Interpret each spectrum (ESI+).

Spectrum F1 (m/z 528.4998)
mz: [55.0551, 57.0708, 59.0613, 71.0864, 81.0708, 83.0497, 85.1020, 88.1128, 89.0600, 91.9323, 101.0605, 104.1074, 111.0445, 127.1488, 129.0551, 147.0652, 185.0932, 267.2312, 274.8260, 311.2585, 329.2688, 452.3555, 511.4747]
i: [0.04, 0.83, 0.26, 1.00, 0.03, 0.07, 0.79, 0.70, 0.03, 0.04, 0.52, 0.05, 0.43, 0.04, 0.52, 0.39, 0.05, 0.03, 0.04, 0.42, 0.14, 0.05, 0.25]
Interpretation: Ion formula C32H66NO4+; adduct and structure open. It comes off at 329 s.
Peak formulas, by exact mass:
- 55.0551 C4H7+
- 57.0708 C4H9+
- 71.0864 C5H11+
- 83.0497 C5H7O+
- 85.1020 C6H13+
- 101.0605 C5H9O2+
- 111.0445 C6H7O2+
- 129.0551 C6H9O3+
- 147.0652 C6H11O4+
- 329.2688 C19H37O4+ (C13H29N lost)
- 511.4747 C32H63O4+ (NH3 lost)

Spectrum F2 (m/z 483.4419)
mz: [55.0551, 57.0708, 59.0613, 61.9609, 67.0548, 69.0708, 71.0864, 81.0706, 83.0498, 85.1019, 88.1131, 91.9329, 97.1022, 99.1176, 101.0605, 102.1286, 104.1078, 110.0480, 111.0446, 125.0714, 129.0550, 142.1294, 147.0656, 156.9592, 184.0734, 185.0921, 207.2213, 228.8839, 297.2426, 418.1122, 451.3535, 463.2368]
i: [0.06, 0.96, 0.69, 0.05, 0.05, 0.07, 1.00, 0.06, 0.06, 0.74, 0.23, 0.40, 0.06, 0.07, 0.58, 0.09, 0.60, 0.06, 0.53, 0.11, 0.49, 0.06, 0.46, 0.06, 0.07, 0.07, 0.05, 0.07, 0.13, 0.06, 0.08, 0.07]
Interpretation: Ion C30H59O4+, likely [M+H]+ of C30H58O4; structure open. Class: Fatty Acyls. It comes off at 331 s.
Structure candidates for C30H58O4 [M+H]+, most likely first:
- bis(10-methylundecyl) hexanedioate, CC(C)CCCCCCCCCOC(=O)CCCCC(=O)OCCCCCCCCCC(C)C 0.09
- didodecyl hexanedioate, CCCCCCCCCCCCOC(=O)CCCCC(=O)OCCCCCCCCCCCC 0.08
- bis(2-ethyldecyl) hexanedioate, CCCCCCCCC(CC)COC(=O)CCCCC(=O)OCC(CC)CCCCCCCC 0.04
- bis(2-butyloctyl) hexanedioate, CCCCCCC(CCCC)COC(=O)CCCCC(=O)OCC(CCCC)CCCCCC 0.03
- something else 0.76
Peak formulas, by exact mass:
- 55.0551 C4H7+
- 57.0708 C4H9+
- 67.0548 C5H7+
- 69.0708 C5H9+
- 71.0864 C5H11+
- 81.0706 C6H9+
- 83.0498 C5H7O+
- 85.1019 C6H13+
- 97.1022 C7H13+
- 99.1176 C7H15+
- 101.0605 C5H9O2+
- 111.0446 C6H7O2+
- 129.0550 C6H9O3+
- 147.0656 C6H11O4+
- 297.2426 C18H33O3+ (C12H26O lost)

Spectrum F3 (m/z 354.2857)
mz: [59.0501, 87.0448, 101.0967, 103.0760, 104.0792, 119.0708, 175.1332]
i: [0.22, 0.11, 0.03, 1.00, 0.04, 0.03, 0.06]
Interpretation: Ion C17H40NO6+, likely [M+NH4]+ of C17H36O6; structure open. It comes off at 332 s.
Structure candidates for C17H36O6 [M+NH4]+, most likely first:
- CCCCOCCOCCOCOCCOCCOCCCC 0.42
- something else 0.58
Peak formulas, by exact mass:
- 59.0501 C3H7O+
- 87.0448 C4H7O2+
- 103.0760 C5H11O2+
- 175.1332 C9H19O3+ (C8H21NO3 lost)

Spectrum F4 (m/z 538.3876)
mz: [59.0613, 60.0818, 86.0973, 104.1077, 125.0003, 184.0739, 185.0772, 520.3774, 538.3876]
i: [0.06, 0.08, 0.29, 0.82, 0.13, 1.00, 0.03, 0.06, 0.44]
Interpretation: Lipid: LPC 19:0 (C27H56NO7P, [M+H]+). It comes off at 333 s.
Peak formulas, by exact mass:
- 60.0818 C3H10N+
- 86.0973 C5H12N+
- 104.1077 C5H14NO+
- 125.0003 C2H6O4P+
- 520.3774 C27H55NO6P+ (H2O lost)
- 538.3876 C27H57NO7P+ precursor

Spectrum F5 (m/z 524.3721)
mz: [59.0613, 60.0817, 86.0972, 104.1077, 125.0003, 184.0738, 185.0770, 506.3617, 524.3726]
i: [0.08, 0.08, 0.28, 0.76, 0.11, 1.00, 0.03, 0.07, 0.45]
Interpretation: lysophosphatidylcholine; LPC 18:0; C26H54NO7P; [M+H]+. It comes off at 336 s.
Peak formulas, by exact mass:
- 60.0817 C3H10N+
- 86.0972 C5H12N+
- 104.1077 C5H14NO+
- 125.0003 C2H6O4P+
- 506.3617 C26H53NO6P+ (H2O lost)
- 524.3726 C26H55NO7P+ precursor

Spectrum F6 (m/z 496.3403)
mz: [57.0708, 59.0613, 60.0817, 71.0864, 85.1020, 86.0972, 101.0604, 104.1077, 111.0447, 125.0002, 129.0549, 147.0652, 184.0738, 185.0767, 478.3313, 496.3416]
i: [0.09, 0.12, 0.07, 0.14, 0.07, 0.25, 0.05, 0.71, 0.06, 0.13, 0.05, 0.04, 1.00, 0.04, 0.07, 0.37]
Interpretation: Level 3: LPC 16:0 | C24H50NO7P | [M+H]+. Branching and the place of the chain on the backbone are not determined. It comes off at 337 s.
Peak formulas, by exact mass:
- 57.0708 C4H9+
- 60.0817 C3H10N+
- 71.0864 C5H11+
- 85.1020 C6H13+
- 86.0972 C5H12N+
- 101.0604 C5H9O2+
- 104.1077 C5H14NO+
- 111.0447 C6H7O2+
- 125.0002 C2H6O4P+
- 129.0549 C6H9O3+
- 478.3313 C24H49NO6P+ (H2O lost)
- 496.3416 C24H51NO7P+ precursor

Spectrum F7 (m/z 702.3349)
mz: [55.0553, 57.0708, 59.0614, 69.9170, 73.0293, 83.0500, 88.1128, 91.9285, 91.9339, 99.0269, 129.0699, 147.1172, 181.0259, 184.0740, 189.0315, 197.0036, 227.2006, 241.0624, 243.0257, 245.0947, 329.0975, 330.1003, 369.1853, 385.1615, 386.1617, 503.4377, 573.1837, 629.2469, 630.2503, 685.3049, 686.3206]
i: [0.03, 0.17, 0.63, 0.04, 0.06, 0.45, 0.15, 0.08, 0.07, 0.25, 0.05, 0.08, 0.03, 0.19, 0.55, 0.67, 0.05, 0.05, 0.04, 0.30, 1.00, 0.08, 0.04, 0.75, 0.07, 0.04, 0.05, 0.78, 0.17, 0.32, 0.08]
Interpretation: Formula only (level 4): ion C36H42F2N9O4+; adduct uncertain. It comes off at 338 s.
Peak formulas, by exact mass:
- 57.0708 C4H9+
- 59.0614 C2H7N2+
- 73.0293 C3H5O2+
- 83.0500 C5H7O+
- 88.1128 C5H14N+
- 99.0269 C2H5F2O2+
- 129.0699 C10H9+
- 147.1172 C11H15+
- 573.1837 C28H23F2N8O4+ (C8H19N lost)
- 629.2469 C32H31F2N8O4+ (C4H11N lost)
- 685.3049 C36H39F2N8O4+ (NH3 lost)

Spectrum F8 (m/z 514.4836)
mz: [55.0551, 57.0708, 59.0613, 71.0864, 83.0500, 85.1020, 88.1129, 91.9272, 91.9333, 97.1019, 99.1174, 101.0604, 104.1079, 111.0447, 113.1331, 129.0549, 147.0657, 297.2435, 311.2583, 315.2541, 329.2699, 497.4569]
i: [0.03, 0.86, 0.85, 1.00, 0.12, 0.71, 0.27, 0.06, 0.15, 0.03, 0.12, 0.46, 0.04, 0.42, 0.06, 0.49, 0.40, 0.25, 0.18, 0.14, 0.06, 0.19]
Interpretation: Ion formula C31H64NO4+; adduct and structure open. It comes off at 339 s.
Peak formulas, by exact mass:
- 57.0708 C4H9+
- 71.0864 C5H11+
- 83.0500 C5H7O+
- 85.1020 C6H13+
- 99.1174 C7H15+
- 101.0604 C5H9O2+
- 111.0447 C6H7O2+
- 113.1331 C8H17+
- 129.0549 C6H9O3+
- 147.0657 C6H11O4+
- 315.2541 C18H35O4+ (C13H29N lost)
- 329.2699 C19H37O4+ (C12H27N lost)
- 497.4569 C31H61O4+ (NH3 lost)

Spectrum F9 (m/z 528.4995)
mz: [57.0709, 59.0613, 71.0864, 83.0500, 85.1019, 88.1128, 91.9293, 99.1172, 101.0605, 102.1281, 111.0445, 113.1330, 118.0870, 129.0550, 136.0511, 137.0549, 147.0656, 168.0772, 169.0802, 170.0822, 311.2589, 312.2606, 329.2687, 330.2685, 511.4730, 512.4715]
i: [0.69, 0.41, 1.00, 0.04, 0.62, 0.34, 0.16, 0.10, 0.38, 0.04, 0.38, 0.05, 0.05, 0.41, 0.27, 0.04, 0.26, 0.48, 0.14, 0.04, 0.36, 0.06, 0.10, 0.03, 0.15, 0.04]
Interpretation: Ion formula C32H66NO4+; adduct and structure open. Class: Fatty Acyls. It comes off at 340 s.
Peak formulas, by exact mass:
- 57.0709 C4H9+
- 71.0864 C5H11+
- 83.0500 C5H7O+
- 85.1019 C6H13+
- 99.1172 C7H15+
- 101.0605 C5H9O2+
- 111.0445 C6H7O2+
- 113.1330 C8H17+
- 129.0550 C6H9O3+
- 147.0656 C6H11O4+
- 329.2687 C19H37O4+ (C13H29N lost)
- 511.4730 C32H63O4+ (NH3 lost)

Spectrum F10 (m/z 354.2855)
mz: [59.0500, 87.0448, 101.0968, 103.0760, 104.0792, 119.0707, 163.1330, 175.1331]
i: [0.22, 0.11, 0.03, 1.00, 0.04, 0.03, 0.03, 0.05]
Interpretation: Ion C17H40NO6+, likely [M+NH4]+ of C17H36O6; structure open. It comes off at 340 s.
Structure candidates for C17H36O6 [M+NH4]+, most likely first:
- CCCCOCCOCCOCOCCOCCOCCCC 0.42
- something else 0.58
Peak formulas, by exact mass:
- 59.0500 C3H7O+
- 87.0448 C4H7O2+
- 103.0760 C5H11O2+
- 175.1331 C9H19O3+ (C8H21NO3 lost)

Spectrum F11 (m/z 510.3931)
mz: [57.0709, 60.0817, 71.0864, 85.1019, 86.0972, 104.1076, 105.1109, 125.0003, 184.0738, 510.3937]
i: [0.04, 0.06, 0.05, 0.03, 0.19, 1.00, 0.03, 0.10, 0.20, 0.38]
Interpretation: LPC O-18:0, C26H56NO6P, [M+H]+ (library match). Branching and the place of the chain on the backbone are not determined. It comes off at 341 s.
Peak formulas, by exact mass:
- 57.0709 C4H9+
- 60.0817 C3H10N+
- 71.0864 C5H11+
- 85.1019 C6H13+
- 86.0972 C5H12N+
- 104.1076 C5H14NO+
- 125.0003 C2H6O4P+
- 510.3937 C26H57NO6P+ precursor

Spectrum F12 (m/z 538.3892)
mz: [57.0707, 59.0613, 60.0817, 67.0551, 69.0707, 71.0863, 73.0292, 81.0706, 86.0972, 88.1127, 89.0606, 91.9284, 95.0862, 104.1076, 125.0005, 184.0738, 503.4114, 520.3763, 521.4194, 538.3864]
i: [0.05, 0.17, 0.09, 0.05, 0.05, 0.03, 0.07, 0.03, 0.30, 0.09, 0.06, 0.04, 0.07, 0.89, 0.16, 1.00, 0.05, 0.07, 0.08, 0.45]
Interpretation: Level 3: LPC 19:0 | C27H56NO7P | [M+H]+. The spectrum gives chain length, not branching or attachment site. It comes off at 342 s.
Peak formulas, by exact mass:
- 57.0707 C4H9+
- 60.0817 C3H10N+
- 67.0551 C5H7+
- 69.0707 C5H9+
- 73.0292 C3H5O2+
- 86.0972 C5H12N+
- 88.1127 C5H14N+
- 95.0862 C7H11+
- 104.1076 C5H14NO+
- 125.0005 C2H6O4P+
- 520.3763 C27H55NO6P+ (H2O lost)
- 538.3864 C27H57NO7P+ precursor

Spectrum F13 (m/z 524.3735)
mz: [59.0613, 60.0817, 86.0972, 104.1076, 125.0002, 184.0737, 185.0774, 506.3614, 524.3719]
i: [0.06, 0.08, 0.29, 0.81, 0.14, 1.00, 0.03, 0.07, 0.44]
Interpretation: Fragments are those of a lysophosphatidylcholine. Mass fits LPC 18:0, C26H54NO7P, as [M+H]+. The spectrum gives chain length, not branching or attachment site. It comes off at 345 s.
Peak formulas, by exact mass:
- 60.0817 C3H10N+
- 86.0972 C5H12N+
- 104.1076 C5H14NO+
- 125.0002 C2H6O4P+
- 506.3614 C26H53NO6P+ (H2O lost)
- 524.3719 C26H55NO7P+ precursor

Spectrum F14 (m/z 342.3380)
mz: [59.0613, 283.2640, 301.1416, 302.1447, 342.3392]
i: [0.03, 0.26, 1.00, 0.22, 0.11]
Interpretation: No confident match or formula. It comes off at 347 s.

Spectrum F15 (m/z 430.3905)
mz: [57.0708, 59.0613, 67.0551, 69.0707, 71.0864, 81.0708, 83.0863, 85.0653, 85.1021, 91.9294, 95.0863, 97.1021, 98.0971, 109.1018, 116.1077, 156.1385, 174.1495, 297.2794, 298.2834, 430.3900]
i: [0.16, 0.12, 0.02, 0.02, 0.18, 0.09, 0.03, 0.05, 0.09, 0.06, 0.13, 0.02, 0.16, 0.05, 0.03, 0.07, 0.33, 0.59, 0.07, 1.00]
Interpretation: Ion C25H52NO4+, likely [M+H]+ of C25H51NO4; structure open. Class: Fatty Acyls. It comes off at 347 s.
Structure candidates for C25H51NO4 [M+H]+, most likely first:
- CCCCCCCCCCCCCCCC(=O)OC(C)CN(CC(C)O)CC(C)O (in silico) 0.19
- something else 0.81
Peak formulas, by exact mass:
- 57.0708 C4H9+
- 69.0707 C5H9+
- 71.0864 C5H11+
- 81.0708 C6H9+
- 83.0863 C6H11+
- 85.0653 C5H9O+
- 85.1021 C6H13+
- 95.0863 C7H11+
- 98.0971 C6H12N+
- 109.1018 C8H13+
- 116.1077 C6H14NO+
- 156.1385 C9H18NO+
- 174.1495 C9H20NO2+
- 297.2794 C19H37O2+ (C6H15NO2 lost)
- 430.3900 C25H52NO4+ precursor

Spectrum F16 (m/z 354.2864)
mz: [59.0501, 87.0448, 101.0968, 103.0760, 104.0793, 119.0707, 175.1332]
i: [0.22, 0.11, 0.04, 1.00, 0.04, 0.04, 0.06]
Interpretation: Ion C17H40NO6+, likely [M+NH4]+ of C17H36O6; structure open. It comes off at 349 s.
Structure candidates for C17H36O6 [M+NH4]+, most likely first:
- CCCCOCCOCCOCOCCOCCOCCCC 0.42
- something else 0.58
Peak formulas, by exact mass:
- 59.0501 C3H7O+
- 87.0448 C4H7O2+
- 103.0760 C5H11O2+
- 175.1332 C9H19O3+ (C8H21NO3 lost)

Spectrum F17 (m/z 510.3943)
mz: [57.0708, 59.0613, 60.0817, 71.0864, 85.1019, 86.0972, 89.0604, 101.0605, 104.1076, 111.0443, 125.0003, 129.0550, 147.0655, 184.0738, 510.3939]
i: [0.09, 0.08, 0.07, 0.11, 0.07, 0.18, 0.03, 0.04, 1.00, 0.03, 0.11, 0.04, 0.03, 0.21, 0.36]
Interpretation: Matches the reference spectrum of LPC O-18:0: C26H56NO6P, ion [M+H]+. It comes off at 349 s.
Peak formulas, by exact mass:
- 57.0708 C4H9+
- 60.0817 C3H10N+
- 71.0864 C5H11+
- 85.1019 C6H13+
- 86.0972 C5H12N+
- 104.1076 C5H14NO+
- 125.0003 C2H6O4P+
- 510.3939 C26H57NO6P+ precursor

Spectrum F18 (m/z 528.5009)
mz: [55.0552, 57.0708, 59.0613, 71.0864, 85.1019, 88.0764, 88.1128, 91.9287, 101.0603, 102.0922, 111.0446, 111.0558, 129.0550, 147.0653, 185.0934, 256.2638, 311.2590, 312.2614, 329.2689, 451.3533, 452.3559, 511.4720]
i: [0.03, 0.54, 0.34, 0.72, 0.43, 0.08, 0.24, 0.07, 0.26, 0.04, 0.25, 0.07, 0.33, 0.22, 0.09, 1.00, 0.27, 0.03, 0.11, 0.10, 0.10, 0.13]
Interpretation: Ion formula C32H66NO4+; adduct and structure open. It comes off at 350 s.
Peak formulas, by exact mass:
- 57.0708 C4H9+
- 71.0864 C5H11+
- 85.1019 C6H13+
- 101.0603 C5H9O2+
- 111.0446 C6H7O2+
- 129.0550 C6H9O3+
- 147.0653 C6H11O4+
- 256.2638 C16H34NO+
- 329.2689 C19H37O4+ (C13H29N lost)
- 511.4720 C32H63O4+ (NH3 lost)

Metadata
Species: Homo sapiens
Acquired on: Q-Exactive
Preparation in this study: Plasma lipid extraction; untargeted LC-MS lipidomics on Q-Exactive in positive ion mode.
Clinical group: normal control
Material: plasma
Method: positive mode LC-MS, Q-Exactive
Study: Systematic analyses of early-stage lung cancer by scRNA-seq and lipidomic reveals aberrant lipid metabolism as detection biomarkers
